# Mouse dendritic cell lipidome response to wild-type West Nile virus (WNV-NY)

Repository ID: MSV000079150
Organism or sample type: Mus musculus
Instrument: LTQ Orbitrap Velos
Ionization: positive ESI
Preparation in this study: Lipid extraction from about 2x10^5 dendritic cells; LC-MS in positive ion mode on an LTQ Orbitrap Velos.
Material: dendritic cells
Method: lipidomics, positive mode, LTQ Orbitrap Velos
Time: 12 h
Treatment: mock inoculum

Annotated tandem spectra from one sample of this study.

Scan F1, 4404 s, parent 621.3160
[147.1181,3] C11H15+; [159.0816,5] C11H11O+; [193.0427,4]; [197.1336,1]; [213.1652,5] C16H21+; [215.1446,13] C15H19O+; [223.0535,15] C11H12O3P+; [241.0648,1]; [241.1969,2] C18H25+; [243.1763,4] C17H23O+; [244.9994,2] C5H11O7P2+; [271.2077,26] C19H27O+; [279.1166,25] C15H20O3P+; [297.1270,2] C15H22O4P+; [321.0304,2]; [335.1797,18] C19H28O3P+; [377.0945,4] C15H23O7P2+; [397.0630,2] C17H19O7P2+; [433.1575,22] C19H31O7P2+; [453.1264,18] C21H27O7P2+; [509.1891,44] C25H35O7P2+; [565.2523,6] C29H43O7P2+; [621.3148,100] C33H51O7P2+ (precursor)
Call: Ion C33H51O7P2+, likely [M+H]+ of C33H50O7P2; structure open.
Chance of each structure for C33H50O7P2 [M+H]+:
CC(C)(C)c1ccc(OP2OCC3(CO2)COP(=O)(Oc2ccc(C(C)(C)C)cc2C(C)(C)C)OC3)c(C(C)(C)C)c1, p=30%
CC(C)(C)c1ccc(OP2(=O)OCC3(CO2)COP(=O)(c2ccc(C(C)(C)C)cc2C(C)(C)C)OC3)c(C(C)(C)C)c1 (in silico), p=4%
other, p=66%

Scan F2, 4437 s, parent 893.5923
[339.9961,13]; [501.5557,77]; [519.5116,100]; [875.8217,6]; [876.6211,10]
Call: No annotation.

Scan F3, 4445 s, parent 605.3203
[95.0864,5]; [97.1019,4]; [109.1019,4]; [121.1020,7]; [147.1179,8]; [159.0220,3]; [159.0816,18] C11H11O+; [193.0427,7]; [197.1345,4]; [205.0428,3]; [213.1654,12] C16H21+; [215.0853,4]; [215.1446,28] C15H19O+; [223.0535,29] C11H12O3P+; [225.0697,3]; [231.1765,3]; [241.0645,10]; [243.1763,11] C17H23O+; [271.2076,70] C19H27O+; [279.1165,100] C15H20O3P+; [281.1322,4]; [297.1273,15]; [335.1795,30] C19H28O3P+; [343.0885,9]; [361.0992,6]; [417.1627,4]; [493.1942,5]; [605.3201,19] C33H51O6P2+ (precursor)
Call: C33H50O6P2, [M+H]+: Bis (2,4-di-tert-butylphenyl) pentaerythritol diphosphite or an isomer (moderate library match). CC(C)(C)c1cc(C(C)(C)C)ccc1OP1OCC2(CO1)COP(Oc1ccc(C(C)(C)C)cc1C(C)(C)C)OC2

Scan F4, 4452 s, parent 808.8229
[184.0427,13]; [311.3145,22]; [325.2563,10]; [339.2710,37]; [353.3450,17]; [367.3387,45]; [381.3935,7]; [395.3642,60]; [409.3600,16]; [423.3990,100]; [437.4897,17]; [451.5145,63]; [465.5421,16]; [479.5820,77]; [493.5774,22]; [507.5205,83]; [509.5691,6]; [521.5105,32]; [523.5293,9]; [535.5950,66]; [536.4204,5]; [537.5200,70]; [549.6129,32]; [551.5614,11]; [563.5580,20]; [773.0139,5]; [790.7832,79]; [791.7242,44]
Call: Unknown.

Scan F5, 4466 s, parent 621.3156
[121.1023,2]; [147.1182,3] C11H15+; [159.0819,5] C11H11O+; [193.0429,3]; [213.1658,5] C16H21+; [215.1450,13] C15H19O+; [223.0539,15] C11H12O3P+; [231.0801,2]; [241.0647,2] C11H14O4P+; [241.1971,2] C18H25+; [243.1765,4] C17H23O+; [244.9996,2]; [271.2081,25] C19H27O+; [279.1170,24] C15H20O3P+; [297.1278,2]; [321.0313,2]; [335.1802,18] C19H28O3P+; [377.0950,3] C15H23O7P2+; [397.0639,2] C17H19O7P2+; [433.1582,23] C19H31O7P2+; [453.1270,18] C21H27O7P2+; [509.1899,46] C25H35O7P2+; [565.2528,7] C29H43O7P2+; [621.3159,100] C33H51O7P2+ (precursor)
Call: Ion C33H51O7P2+, likely [M+H]+ of C33H50O7P2; structure open. Class: Benzene and substituted derivatives.
Chance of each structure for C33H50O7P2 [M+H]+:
CC(C)(C)c1ccc(OP2OCC3(CO2)COP(=O)(Oc2ccc(C(C)(C)C)cc2C(C)(C)C)OC3)c(C(C)(C)C)c1, p=30%
CC(C)(C)c1ccc(OP2(=O)OCC3(CO2)COP(=O)(c2ccc(C(C)(C)C)cc2C(C)(C)C)OC3)c(C(C)(C)C)c1 (in silico), p=4%
other, p=66%

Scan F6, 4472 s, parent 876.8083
[95.0864,14] C7H11+; [97.1020,7] C7H13+; [109.1021,10] C8H13+; [111.1177,4]; [121.1021,6] C9H13+; [123.1178,5] C9H15+; [135.1178,6] C10H15+; [149.1336,4]; [239.2388,6] C16H31O+; [247.2440,5] C18H31+; [265.2549,16] C18H33O+; [339.2915,4] C21H39O3+; [575.5099,3]; [577.5237,100] C37H69O4+; [603.5394,44] C39H71O4+; [605.5557,3]
Call: Level 3: TG 52:2 | C55H102O6 | [M+NH4]+.

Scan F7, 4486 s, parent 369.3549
[95.0864,8] C7H11+; [97.1021,3] C7H13+; [109.1021,9] C8H13+; [111.1178,3] C8H15+; [121.1021,5] C9H13+; [123.1179,6] C9H15+; [133.1022,4] C10H13+; [135.1179,14] C10H15+; [147.1180,18] C11H15+; [149.1336,7] C11H17+; [161.1338,17] C12H17+; [163.1496,4] C12H19+; [175.1494,7] C13H19+; [189.1652,6] C14H21+; [201.1652,3] C15H21+; [203.1811,5] C15H23+; [205.1965,3] C15H25+; [215.1810,6] C16H23+; [219.2119,3] C16H27+; [229.1968,4] C17H25+; [233.2281,5] C17H29+; [243.2126,7] C18H27+; [247.2442,3] C18H31+; [257.2286,5] C19H29+; [259.2441,7] C19H31+; [273.2599,4] C20H33+; [287.2756,5] C21H35+; [369.3544,100] C27H45+ (precursor)
Call: The ion is C27H45+. Class: Steroids and steroid derivatives.

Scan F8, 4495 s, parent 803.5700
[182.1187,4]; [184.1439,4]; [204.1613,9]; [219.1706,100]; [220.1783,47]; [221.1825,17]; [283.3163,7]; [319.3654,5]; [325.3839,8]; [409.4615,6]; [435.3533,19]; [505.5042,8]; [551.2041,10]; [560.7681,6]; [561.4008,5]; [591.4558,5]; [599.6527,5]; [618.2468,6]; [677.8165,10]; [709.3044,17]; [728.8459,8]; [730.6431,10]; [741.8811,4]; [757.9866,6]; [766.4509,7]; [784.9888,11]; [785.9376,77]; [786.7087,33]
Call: Unassigned.

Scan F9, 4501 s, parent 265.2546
[93.0707,1] C7H9+; [95.0864,10] C7H11+; [97.0656,3] C6H9O+; [97.1020,13] C7H13+; [99.0813,1] C6H11O+; [107.0865,3] C8H11+; [109.1021,9] C8H13+; [111.0814,6] C7H11O+; [111.1178,8] C8H15+; [113.0971,1] C7H13O+; [121.1021,6] C9H13+; [123.1178,5] C9H15+; [125.0970,3] C8H13O+; [125.1333,2] C9H17+; [135.1178,8] C10H15+; [137.1334,3] C10H17+; [139.1129,2] C9H15O+; [141.1285,1] C9H17O+; [149.1336,7] C11H17+; [151.1490,3] C11H19+; [153.1282,1] C10H17O+; [155.1445,1] C10H19O+; [163.1494,4] C12H19+; [165.1651,2] C12H21+; [177.1651,2] C13H21+; [191.1811,2] C14H23+; [247.2440,18] C18H31+; [265.2548,100] C18H33O+ (precursor)
Call: The ion is C18H33O+. Class: Fatty Acyls.

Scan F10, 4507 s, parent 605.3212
[121.1022,5]; [147.1180,3]; [159.0817,12] C11H11O+; [193.0427,9]; [197.1342,3]; [213.1655,12] C16H21+; [215.0856,3]; [215.1447,28] C15H19O+; [223.0536,22] C11H12O3P+; [225.0693,4]; [241.0644,9]; [243.1764,11] C17H23O+; [271.2079,65] C19H27O+; [279.1167,100] C15H20O3P+; [281.1324,3]; [297.1275,14]; [335.1798,61] C19H28O3P+; [343.0886,8]; [353.1902,4]; [361.0994,7]; [399.1519,4]; [417.1622,4]; [493.1949,7]; [549.2577,5]; [605.3204,72] C33H51O6P2+ (precursor)
Call: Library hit: Bis (2,4-di-tert-butylphenyl) pentaerythritol diphosphite; C33H50O6P2; [M+H]+; CC(C)(C)c1ccc(OP2OCC3(CO2)COP(Oc2ccc(C(C)(C)C)cc2C(C)(C)C)OC3)c(C(C)(C)C)c1. No standard was run, so an isomer is possible.

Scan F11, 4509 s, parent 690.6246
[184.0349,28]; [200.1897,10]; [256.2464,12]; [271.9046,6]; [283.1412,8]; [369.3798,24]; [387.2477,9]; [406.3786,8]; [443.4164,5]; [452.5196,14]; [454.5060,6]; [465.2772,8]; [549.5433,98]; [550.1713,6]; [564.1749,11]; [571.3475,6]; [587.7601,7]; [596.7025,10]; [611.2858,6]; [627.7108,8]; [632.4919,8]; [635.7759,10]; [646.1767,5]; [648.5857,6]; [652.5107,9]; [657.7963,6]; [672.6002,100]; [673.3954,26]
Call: Unassigned.

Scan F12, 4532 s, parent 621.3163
[121.1022,2]; [147.1179,3] C11H15+; [159.0815,4] C11H11O+; [193.0426,4]; [197.1341,2]; [213.1653,4] C16H21+; [215.1445,13] C15H19O+; [223.0534,15] C11H12O3P+; [231.0801,2]; [241.0641,1]; [241.1971,2] C18H25+; [243.1760,4] C17H23O+; [244.9995,2] C5H11O7P2+; [271.2076,24] C19H27O+; [279.1165,23] C15H20O3P+; [295.1120,2]; [297.1272,2] C15H22O4P+; [335.1795,17] C19H28O3P+; [377.0941,4] C15H23O7P2+; [397.0626,2] C17H19O7P2+; [433.1573,21] C19H31O7P2+; [453.1262,17] C21H27O7P2+; [509.1890,42] C25H35O7P2+; [565.2516,6] C29H43O7P2+; [621.3146,100] C33H51O7P2+ (precursor)
Call: Ion C33H51O7P2+, likely [M+H]+ of C33H50O7P2; structure open. Class: Benzene and substituted derivatives.
Chance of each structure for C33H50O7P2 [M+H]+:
CC(C)(C)c1ccc(OP2OCC3(CO2)COP(=O)(Oc2ccc(C(C)(C)C)cc2C(C)(C)C)OC3)c(C(C)(C)C)c1, p=30%
CC(C)(C)c1ccc(OP2(=O)OCC3(CO2)COP(=O)(c2ccc(C(C)(C)C)cc2C(C)(C)C)OC3)c(C(C)(C)C)c1 (in silico), p=4%
other, p=66%

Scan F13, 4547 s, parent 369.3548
[95.0864,5] C7H11+; [97.1020,3] C7H13+; [109.1021,7] C8H13+; [111.1179,2] C8H15+; [121.1021,3] C9H13+; [123.1179,4] C9H15+; [133.1021,2] C10H13+; [135.1178,11] C10H15+; [137.1335,2] C10H17+; [147.1180,13] C11H15+; [149.1336,5] C11H17+; [161.1338,12] C12H17+; [163.1495,3] C12H19+; [175.1495,5] C13H19+; [189.1653,4] C14H21+; [203.1810,4] C15H23+; [215.1811,4] C16H23+; [217.1970,2] C16H25+; [219.2121,2] C16H27+; [229.1969,3] C17H25+; [233.2283,4] C17H29+; [243.2126,6] C18H27+; [247.2439,3] C18H31+; [257.2285,4] C19H29+; [259.2440,6] C19H31+; [273.2598,3] C20H33+; [287.2756,4] C21H35+; [369.3544,100] C27H45+ (precursor)
Call: The ion is C27H45+. Class: Steroids and steroid derivatives.

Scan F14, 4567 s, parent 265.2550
[93.0707,4] C7H9+; [95.0863,20] C7H11+; [97.0657,9] C6H9O+; [97.1020,22] C7H13+; [99.0814,2] C6H11O+; [107.0864,5] C8H11+; [109.1020,16] C8H13+; [111.0813,10] C7H11O+; [111.1178,11] C8H15+; [113.0968,2] C7H13O+; [121.1020,12] C9H13+; [123.1179,9] C9H15+; [125.0970,6] C8H13O+; [125.1332,2] C9H17+; [135.1178,14] C10H15+; [137.1334,4] C10H17+; [139.1128,4] C9H15O+; [149.1336,10] C11H17+; [151.1493,4] C11H19+; [153.1285,2] C10H17O+; [163.1494,7] C12H19+; [165.1652,3] C12H21+; [167.1441,1] C11H19O+; [177.1649,3] C13H21+; [191.1811,3] C14H23+; [209.1917,1] C14H25O+; [247.2440,20] C18H31+; [265.2547,100] C18H33O+ (precursor)
Call: The ion is C18H33O+. Class: Fatty Acyls.

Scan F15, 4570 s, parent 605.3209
[121.1019,4]; [159.0816,13] C11H11O+; [193.0425,9]; [197.1339,4]; [213.1652,13] C16H21+; [215.0850,3]; [215.1445,30] C15H19O+; [223.0533,23] C11H12O3P+; [225.0688,3]; [231.1763,3]; [241.0640,9]; [243.1761,12] C17H23O+; [271.2074,81] C19H27O+; [279.1164,100] C15H20O3P+; [281.1319,4]; [297.1270,16]; [335.1794,73] C19H28O3P+; [343.0885,9]; [353.1902,4]; [361.0988,6]; [399.1507,4]; [417.1612,4]; [437.1299,3]; [493.1940,8]; [549.2567,5]; [605.3195,73] C33H51O6P2+ (precursor)
Call: Level 2: Bis (2,4-di-tert-butylphenyl) pentaerythritol diphosphite | C33H50O6P2 | [M+H]+ | CC(C)(C)c1ccc(OP2OCC3(CO2)COP(Oc2ccc(C(C)(C)C)cc2C(C)(C)C)OC3)c(C(C)(C)C)c1 Isomers are not excluded.

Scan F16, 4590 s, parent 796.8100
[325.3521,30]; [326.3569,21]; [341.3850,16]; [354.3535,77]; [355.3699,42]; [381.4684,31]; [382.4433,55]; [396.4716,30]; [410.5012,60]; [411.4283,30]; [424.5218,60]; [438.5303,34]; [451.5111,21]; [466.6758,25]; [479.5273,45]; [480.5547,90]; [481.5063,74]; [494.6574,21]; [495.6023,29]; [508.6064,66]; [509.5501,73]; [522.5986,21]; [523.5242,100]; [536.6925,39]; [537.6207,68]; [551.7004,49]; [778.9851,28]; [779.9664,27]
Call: No confident match or formula.

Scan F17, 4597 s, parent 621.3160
[121.1019,1]; [147.1179,3] C11H15+; [159.0816,4] C11H11O+; [193.0428,4]; [213.1654,5] C16H21+; [215.1447,13] C15H19O+; [223.0536,15] C11H12O3P+; [231.0799,2]; [241.0645,2]; [241.1968,2] C18H25+; [243.1763,5] C17H23O+; [244.9990,2]; [271.2078,25] C19H27O+; [279.1166,25] C15H20O3P+; [295.1111,2]; [297.1265,2]; [335.1797,18] C19H28O3P+; [377.0942,3] C15H23O7P2+; [397.0637,3] C17H19O7P2+; [433.1577,23] C19H31O7P2+; [453.1265,18] C21H27O7P2+; [509.1893,46] C25H35O7P2+; [565.2526,7] C29H43O7P2+; [621.3151,100] C33H51O7P2+ (precursor)
Call: Ion C33H51O7P2+, likely [M+H]+ of C33H50O7P2; structure open. Class: Benzene and substituted derivatives.
Chance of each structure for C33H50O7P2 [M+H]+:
CC(C)(C)c1ccc(OP2OCC3(CO2)COP(=O)(Oc2ccc(C(C)(C)C)cc2C(C)(C)C)OC3)c(C(C)(C)C)c1, p=30%
CC(C)(C)c1ccc(OP2(=O)OCC3(CO2)COP(=O)(c2ccc(C(C)(C)C)cc2C(C)(C)C)OC3)c(C(C)(C)C)c1 (in silico), p=4%
other, p=66%

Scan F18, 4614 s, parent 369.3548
[95.0864,4] C7H11+; [97.1020,3] C7H13+; [109.1021,6] C8H13+; [121.1021,3] C9H13+; [123.1179,4] C9H15+; [133.1021,2] C10H13+; [135.1179,10] C10H15+; [147.1180,12] C11H15+; [149.1336,5] C11H17+; [161.1338,13] C12H17+; [163.1495,3] C12H19+; [175.1495,5] C13H19+; [189.1652,4] C14H21+; [201.1650,2] C15H21+; [203.1810,4] C15H23+; [205.1967,2] C15H25+; [215.1810,5] C16H23+; [217.1967,2] C16H25+; [219.2122,2] C16H27+; [229.1968,3] C17H25+; [233.2282,4] C17H29+; [243.2126,6] C18H27+; [247.2443,3] C18H31+; [257.2285,5] C19H29+; [259.2441,6] C19H31+; [273.2601,3] C20H33+; [287.2756,4] C21H35+; [369.3543,100] C27H45+ (precursor)
Call: The ion is C27H45+. Class: Steroids and steroid derivatives.

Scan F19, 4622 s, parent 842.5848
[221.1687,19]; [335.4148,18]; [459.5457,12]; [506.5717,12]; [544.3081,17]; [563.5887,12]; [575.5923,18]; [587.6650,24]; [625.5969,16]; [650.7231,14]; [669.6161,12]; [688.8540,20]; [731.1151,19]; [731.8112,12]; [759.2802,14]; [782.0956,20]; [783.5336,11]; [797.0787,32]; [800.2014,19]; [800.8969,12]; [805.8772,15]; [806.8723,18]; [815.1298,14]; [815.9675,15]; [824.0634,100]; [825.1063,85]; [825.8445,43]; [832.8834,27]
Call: Not annotated.

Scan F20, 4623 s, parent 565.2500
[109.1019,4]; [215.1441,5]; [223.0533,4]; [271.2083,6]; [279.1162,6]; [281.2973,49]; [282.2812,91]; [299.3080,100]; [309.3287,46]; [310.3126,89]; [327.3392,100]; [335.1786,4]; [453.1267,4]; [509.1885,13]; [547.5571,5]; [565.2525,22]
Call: Unassigned.

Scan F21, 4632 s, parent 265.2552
[93.0707,2] C7H9+; [95.0863,9] C7H11+; [97.0656,4] C6H9O+; [97.1020,12] C7H13+; [99.0811,1] C6H11O+; [107.0863,2] C8H11+; [109.1020,9] C8H13+; [111.0814,5] C7H11O+; [111.1177,8] C8H15+; [113.0967,1] C7H13O+; [121.1021,6] C9H13+; [123.1178,5] C9H15+; [125.0969,3] C8H13O+; [125.1333,2] C9H17+; [135.1177,7] C10H15+; [137.1335,3] C10H17+; [139.1127,2] C9H15O+; [141.1283,1] C9H17O+; [149.1335,6] C11H17+; [151.1492,3] C11H19+; [153.1285,1] C10H17O+; [155.1443,1] C10H19O+; [163.1494,4] C12H19+; [165.1651,2] C12H21+; [177.1653,3] C13H21+; [191.1809,2] C14H23+; [247.2440,18] C18H31+; [265.2547,100] C18H33O+ (precursor)
Call: The ion is C18H33O+. Class: Fatty Acyls.

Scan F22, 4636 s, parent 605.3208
[121.1020,5]; [159.0817,13] C11H11O+; [193.0428,8]; [197.1339,4]; [213.1656,14] C16H21+; [215.0852,4]; [215.1447,30] C15H19O+; [223.0535,22] C11H12O3P+; [241.0641,9]; [243.1762,12] C17H23O+; [271.2078,75] C19H27O+; [279.1166,100] C15H20O3P+; [281.1324,4]; [297.1273,14]; [335.1797,72] C19H28O3P+; [343.0880,8]; [353.1905,3]; [361.0994,6]; [399.1508,4]; [417.1619,4]; [493.1945,7]; [549.2571,5]; [605.3199,75] C33H51O6P2+ (precursor)
Call: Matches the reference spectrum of Bis (2,4-di-tert-butylphenyl) pentaerythritol diphosphite. Formula C33H50O6P2, ion [M+H]+, structure CC(C)(C)c1ccc(OP2OCC3(CO2)COP(Oc2ccc(C(C)(C)C)cc2C(C)(C)C)OC3)c(C(C)(C)C)c1.
